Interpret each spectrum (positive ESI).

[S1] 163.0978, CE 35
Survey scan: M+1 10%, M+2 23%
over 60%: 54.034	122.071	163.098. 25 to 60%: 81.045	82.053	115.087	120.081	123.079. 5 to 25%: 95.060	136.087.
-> Not annotated. It comes off at 81 s.

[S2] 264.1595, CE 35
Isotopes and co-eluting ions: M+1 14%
over 60%: 149.096 [C10H13O+ (loss of C5H9NO2)]	264.160 [precursor]. 5 to 25%: 88.076 [C4H10NO+ (loss of C11H12O2)]	121.065 [C8H9O+ (loss of C7H13NO2)]	128.107 [C7H14NO+ (loss of C8H8O2)]	177.091 [C11H13O2+ (loss of C4H9NO)]. up to 5%: 70.065	109.065.
-> Ion formula C15H22NO3+; adduct and structure open. Likely class: Organooxygen compounds. (p = 1.00). It comes off at 82 s.

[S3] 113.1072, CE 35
over 60%: 113.107 [precursor]. 25 to 60%: 54.034 [C3H4N+ (loss of C3H9N)]	81.045. 5 to 25%: 83.060 [C4H7N2+ (loss of C2H6)]	86.060. up to 5%: 56.049 [C3H6N+ (loss of C3H7N)]	58.065 [C3H8N+ (loss of C3H5N)]	69.045 [C3H5N2+ (loss of C3H8)]	84.081 [C5H10N+ (loss of CH3N)]	95.060.
-> Ion C6H13N2+, likely [M+H]+ of C6H12N2; structure open. (p = 0.98). It comes off at 82 s.
Chance of each structure for C6H12N2 [M+H]+: 1,4-Diazabicyclo[2.2.2]octane, C1CN2CCN1CC2: 21% | 1,2,3,6,7,8-hexahydro-1,4-diazocine, C1=NCCNCCC1: 4% | 4-propyl-2,3-dihydro-1H-imidazole, CCCC1=CNCN1: 3% | something else: 72%

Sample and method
Organism: Homo sapiens
Instrument: Thermo Orbitrap Fusion Lumos Tribrid
Run details: material: pre-infusion CD19 CAR-T cells; clinical group: leukemia; method: HILIC positive mode; sample source: CAR-T cells; outcome: Short term responders
Data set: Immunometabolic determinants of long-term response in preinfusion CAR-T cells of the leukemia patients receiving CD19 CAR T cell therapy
